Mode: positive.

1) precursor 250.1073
(84.0448 | 10) "C4H6NO+ (loss of C9H10O3)"
(99.0081 | 7) "C4H3O3+ (loss of C9H13NO)"
(122.9330 | 4)
(124.0763 | 4)
(124.1120 | 4)
(152.1068 | 96) "C9H14NO+ (loss of C4H2O3)"
(163.1328 | 5)
(174.8969 | 4)
(176.1073 | 22) "C11H14NO+ (loss of C2H2O3)"
(178.0859 | 33) "C10H12NO2+ (loss of C3H4O2)"
(180.1015 | 6) "C10H14NO2+ (loss of C3H2O2)"
(188.1067 | 10) "C12H14NO+ (loss of CH2O3)"
(194.0824 | 4)
(204.1024 | 19) "C12H14NO2+ (loss of CH2O2)"
(215.8568 | 4)
(221.7523 | 9)
(222.1128 | 7) "C12H16NO3+ (loss of CO)"
(250.1075 | 100) "C13H16NO4+ precursor"
Annotation: The ion is C13H16NO4+. Elutes at 2.0 min.

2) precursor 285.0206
(66.0726 | 5)
(68.0503 | 6) "C4H6N+"
(92.0498 | 20) "C6H6N+ (*c1ccc(N)cc1)"
(108.0446 | 49) "C6H6NO+ (loss of C4H4ClN3OS)"
(120.0565 | 6) "C6H6N3+ (loss of C4H4ClNO2S)"
(145.1449 | 6)
(156.0115 | 100) "C6H6NO2S+ (*S(=O)(=O)c1ccc(N)cc1)"
(268.9777 | 13)
(270.9772 | 10)
Annotation: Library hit: Sulfachloropyridazine; C10H9ClN4O2S; [M+H]+; Nc1ccc(S(=O)(=O)Nc2ccc(Cl)nn2)cc1. No standard was run, so an isomer is possible. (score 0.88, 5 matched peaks). Elutes at 1.6 min.

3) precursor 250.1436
(58.0657 | 6) "C3H8N+ (loss of C11H12O3)"
(81.0703 | 4) "C6H9+ (loss of C8H11NO3)"
(84.0447 | 16) "C4H6NO+ (loss of C10H14O2)"
(146.0965 | 34) "C10H12N+ (loss of C4H8O3)"
(161.0007 | 4)
(173.1199 | 12) "C12H15N+•"
(174.1273 | 18) "C12H16N+ (loss of C2H4O3)"
(190.0857 | 22) "C11H12NO2+ (loss of C3H8O)"
(206.1530 | 5)
(218.1176 | 11) "C13H16NO2+ (loss of CH4O)"
(223.2025 | 10)
(229.0002 | 5)
(250.1435 | 100) "C14H20NO3+ precursor"
Annotation: The ion is C14H20NO3+. Elutes at 1.2 min.

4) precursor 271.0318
(53.0046 | 3)
(68.0501 | 6) "C4H6N+"
(92.0497 | 21) "C6H6N+ (*c1ccc(N)cc1)"
(108.0447 | 47) "C6H6NO+ (loss of C3H5N3OS2)"
(116.0275 | 8) "C3H6N3S+ (loss of C6H5NO2S)"
(149.9520 | 4)
(156.0114 | 100) "C6H6NO2S+ (*S(=O)(=O)c1ccc(N)cc1)"
(221.7507 | 6)
(221.7734 | 8)
Annotation: Neutral formula C9H10N4O2S2 ([M+H]+); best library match sulfamethizole, SMILES n1nc(NS(=O)(=O)c2ccc(N)cc2)sc1C. A positional isomer or stereoisomer could give the same spectrum. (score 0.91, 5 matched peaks). Elutes at 1.6 min.

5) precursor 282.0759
(73.0472 | 1)
(91.0577 | 2)
(182.0603 | 3)
(210.0550 | 21) "C13H8NO2+ (loss of C3H4O2)"
(210.0905 | 13)
(238.0860 | 87) "C15H12NO2+ (loss of CO2)"
(266.0211 | 1)
(267.9994 | 6)
(282.0759 | 100) "C16H12NO4+ precursor"
Annotation: The ion is C16H12NO4+. Elutes at 1.5 min.

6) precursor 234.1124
(68.0269 | 1)
(68.9583 | 1)
(70.0659 | 2) "C4H8N+ (loss of C9H8O3)"
(71.0497 | 29) "C4H7O+ (loss of C9H9NO2)"
(81.0343 | 1) "C5H5O+ (loss of C8H11NO2)"
(86.0608 | 3) "C4H8NO+ (loss of C9H8O2)"
(87.0446 | 11) "C4H7O2+ (loss of C9H9NO)"
(88.0223 | 1)
(102.0616 | 1)
(104.0712 | 3) "C4H10NO2+ (loss of C9H6O)"
(113.0600 | 2) "C6H9O2+ (loss of C7H7NO)"
(120.0815 | 2) "C8H10N+ (loss of C5H6O3)"
(129.9718 | 2)
(131.0710 | 6) "C6H11O3+ (loss of C7H5N)"
(136.1126 | 2) "C9H14N+ (loss of C4H2O3)"
(148.0970 | 1)
(156.1017 | 14)
(159.9831 | 4)
(160.1117 | 6) "C11H14N+ (loss of C2H2O3)"
(172.0756 | 26) "C11H10NO+ (loss of C2H6O2)"
(173.9984 | 4)
(188.0703 | 8) "C11H10NO2+ (loss of C2H6O)"
(188.1074 | 3) "C12H14NO+ (loss of CH2O2)"
(204.0093 | 4)
(205.9873 | 2)
(206.0817 | 2) "C11H12NO3+ (loss of C2H4)"
(206.1173 | 13) "C12H16NO2+ (loss of CO)"
(206.1374 | 2)
(216.0667 | 4)
(216.1009 | 2)
(234.1129 | 100) "C13H16NO3+ precursor"
Annotation: The ion is C13H16NO3+. Elutes at 1.0 min.

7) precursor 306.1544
(62.9530 | 6)
(87.0444 | 12) "C4H7O2+"
(90.8988 | 6)
(101.0603 | 39) "C5H9O2+"
(104.0711 | 6)
(107.0762 | 6)
(116.1479 | 6)
(143.0704 | 94) "C7H11O3+ (loss of C6H13NO4)"
(153.0551 | 9) "C8H9O3+ (loss of C5H15NO4)"
(154.0865 | 12) "C8H12NO2+ (loss of C5H12O5)"
(203.0914 | 7) "C9H15O5+ (loss of C4H9NO2)"
(214.1075 | 35) "C10H16NO4+ (loss of C3H8O3)"
(232.1187 | 9) "C10H18NO5+ (loss of C3H6O2)"
(256.9546 | 6)
(306.1552 | 100) "C13H24NO7+ precursor"
Annotation: Formula only (level 4): ion C13H24NO7+; adduct uncertain. Elutes at 1.3 min.

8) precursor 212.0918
(57.0868 | 5)
(71.0497 | 10) "C4H7O+ (loss of C6H7NO3)"
(81.0341 | 6) "C5H5O+ (loss of C5H9NO3)"
(86.0604 | 26) "C4H8NO+ (loss of C6H6O3)"
(98.0605 | 15) "C5H8NO+ (loss of C5H6O3)"
(99.0444 | 48) "C5H7O2+ (loss of C5H7NO2)"
(114.0552 | 100) "C5H8NO2+ (loss of C5H6O2)"
(212.0920 | 10) "C10H14NO4+ precursor"
Annotation: The ion is C10H14NO4+. Elutes at 1.5 min.

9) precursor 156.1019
(57.0706 | 2)
(72.9374 | 3)
(87.0443 | 2)
(90.9482 | 2)
(100.1124 | 10) "C6H14N+ (loss of C2O2)"
(103.0242 | 6)
(110.0710 | 2)
(110.0966 | 12) "C7H12N+ (loss of CH2O2)"
(113.9643 | 2)
(121.0344 | 3)
(132.9582 | 4)
(133.0345 | 12)
(138.0913 | 72) "C8H12NO+ (loss of H2O)"
(150.9687 | 5)
(151.0449 | 4)
(156.1018 | 100) "C8H14NO2+ precursor"
Annotation: Ion C8H14NO2+, likely [M+H]+ of C8H13NO2; structure open. Elutes at 0.9 min.
Possible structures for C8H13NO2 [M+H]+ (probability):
  18% Retronecine, OCC1=CCN2CCC(O)C12
  3% Scopoline, CN1C2CC3CC1C(O3)C2O
  79% other

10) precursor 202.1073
(62.0606 | 4)
(69.0337 | 3) "C4H5O+ (loss of C5H11NO3)"
(70.0657 | 43) "C4H8N+ (loss of C5H8O4)"
(71.0495 | 4)
(87.0445 | 63) "C4H7O2+ (loss of C5H9NO2)"
(102.0914 | 11)
(114.0552 | 7) "C5H8NO2+ (loss of C4H8O2)"
(116.0708 | 24) "C5H10NO2+ (loss of C4H6O2)"
(156.1019 | 76) "C8H14NO2+ (loss of CH2O2)"
(184.0968 | 71) "C9H14NO3+ (loss of H2O)"
(202.1070 | 100) "C9H16NO4+ precursor"
Annotation: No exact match. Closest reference: 3-hydroxybutyroyl 2-aminopentanoic acid, CCCC(NC(=O)CC(C)O)C(=O)O ([M+H]+ 204.1230), shifted by -2.0157 (-H2). That gives C9H15NO4 ([M+H]+). Reads as two fewer hydrogens (one more ring or double bond). The link is tentative. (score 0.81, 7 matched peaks). Elutes at 1.0 min.

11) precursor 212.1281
(53.0258 | 3)
(96.9447 | 3)
(114.0546 | 4) "C5H8NO2+ (loss of C6H10O)"
(144.1828 | 3)
(152.1069 | 29) "C9H14NO+ (loss of C2H4O2)"
(153.1146 | 17)
(162.0905 | 13)
(194.1176 | 35) "C11H16NO2+ (loss of H2O)"
(199.9149 | 4)
(212.1274 | 100) "C11H18NO3+ precursor"
Annotation: Ion C11H18NO3+, likely [M+H]+ of C11H17NO3; structure open. Elutes at 1.2 min.
Possible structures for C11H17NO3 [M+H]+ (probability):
  38% Methoxamine, COc1ccc(OC)c(C(O)C(C)N)c1
  62% other

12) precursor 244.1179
(122.0968 | 3)
(138.0914 | 7) "C8H12NO+ (loss of C3H6O4)"
(139.0988 | 3)
(140.1071 | 4)
(150.0921 | 9) "C9H12NO+ (loss of C2H6O4)"
(166.0861 | 3)
(180.1022 | 5) "C10H14NO2+ (loss of CH2O2 + H2O)"
(182.1176 | 8) "C10H16NO2+ (loss of CH2O3)"
(198.1123 | 100) "C10H16NO3+ (loss of CH2O2)"
(213.9331 | 4)
(226.1072 | 26) "C11H16NO4+ (loss of H2O)"
(244.1179 | 62) "C11H18NO5+ precursor"
Annotation: The ion is C11H18NO5+. Elutes at 1.2 min.

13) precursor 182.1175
(69.0349 | 6)
(108.0809 | 6) "C7H10N+ (loss of C3H6O2)"
(112.0758 | 7) "C6H10NO+ (loss of C4H6O)"
(116.9664 | 25)
(136.1120 | 71) "C9H14N+ (loss of CH2O2)"
(139.9821 | 24)
(152.1069 | 8) "C9H14NO+ (loss of CH2O)"
(155.9755 | 8)
(164.1072 | 14) "C10H14NO+ (loss of H2O)"
(182.1176 | 100) "C10H16NO2+ precursor"
Annotation: The ion is C10H16NO2+. Elutes at 0.9 min.
Possible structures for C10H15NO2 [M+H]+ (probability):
  14% 1-butylpyrraline, CCCCn1c(C=O)ccc1CO
  86% other

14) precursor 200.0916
(69.0342 | 1)
(71.0498 | 1)
(74.0969 | 1)
(86.0605 | 12) "C4H8NO+ (loss of C5H6O3)"
(87.0445 | 12) "C4H7O2+ (loss of C5H7NO2)"
(98.0604 | 20) "C5H8NO+ (loss of C4H6O3)"
(114.0552 | 4)
(126.0914 | 100) "C7H12NO+ (loss of C2H2O3)"
(138.0918 | 1)
(154.0861 | 91) "C8H12NO2+ (loss of CH2O2)"
(182.0812 | 2)
(200.0915 | 5) "C9H14NO4+ precursor"
Annotation: Ion C9H14NO4+, likely [M+H]+ of C9H13NO4; structure open. Elutes at 1.9 min.

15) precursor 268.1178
(99.0077 | 2)
(152.1069 | 47) "C9H14NO+ (loss of C4H4O4)"
(160.1117 | 2)
(176.1067 | 9) "C11H14NO+ (loss of C2H4O4)"
(178.0862 | 12) "C10H12NO2+ (loss of C3H6O3)"
(180.1016 | 3)
(188.1070 | 6) "C12H14NO+ (loss of CH4O4)"
(194.0808 | 2)
(204.1018 | 38) "C12H14NO2+ (loss of CH2O2 + H2O)"
(204.1237 | 2)
(222.1124 | 21) "C12H16NO3+ (loss of CH2O2)"
(250.1071 | 100) "C13H16NO4+ (loss of H2O)"
(268.1183 | 8) "C13H18NO5+ precursor"
Annotation: Ion C13H18NO5+, likely [M+H]+ of C13H17NO5; structure open. Elutes at 2.0 min.

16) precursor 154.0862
(69.0342 | 2)
(70.0658 | 3)
(71.0497 | 3)
(86.0605 | 16) "C4H8NO+ (loss of C4H4O)"
(98.0604 | 49) "C5H8NO+ (loss of C3H4O)"
(98.0965 | 1)
(126.0914 | 100) "C7H12NO+ (loss of CO)"
(154.0862 | 36) "C8H12NO2+ precursor"
Annotation: The ion is C8H12NO2+. Elutes at 1.9 min.

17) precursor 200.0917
(68.0501 | 3)
(74.0970 | 8)
(75.1002 | 4)
(87.0446 | 49) "C4H7O2+ (loss of C5H7NO2)"
(100.0757 | 2)
(114.0552 | 100) "C5H8NO2+ (loss of C4H6O2)"
(140.0704 | 1)
(154.0858 | 3)
(200.0916 | 22) "C9H14NO4+ precursor"
Annotation: The ion is C9H14NO4+. Elutes at 1.1 min.

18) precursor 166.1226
(60.0452 | 6) "C2H6NO+ (loss of C8H10)"
(79.0549 | 6) "C6H7+ (loss of C4H9NO)"
(84.0447 | 7) "C4H6NO+ (loss of C6H10)"
(92.0623 | 6) "C7H8+•"
(93.0702 | 20) "C7H9+ (loss of C3H7NO)"
(107.0860 | 18) "C8H11+ (loss of C2H5NO)"
(110.0601 | 7) "C6H8NO+ (loss of C4H8)"
(124.0758 | 11) "C7H10NO+ (loss of C3H6)"
(151.8954 | 6)
(166.1226 | 100) "C10H16NO+ precursor"
Annotation: The ion is C10H16NO+. Elutes at 0.2 min.

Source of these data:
Acquired on: Q Exactive HF
Preparation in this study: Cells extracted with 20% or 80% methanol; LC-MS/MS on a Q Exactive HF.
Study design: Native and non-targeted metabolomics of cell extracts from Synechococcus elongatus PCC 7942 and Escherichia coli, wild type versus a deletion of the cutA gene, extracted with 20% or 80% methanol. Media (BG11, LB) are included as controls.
Run type: pooled QC
Project: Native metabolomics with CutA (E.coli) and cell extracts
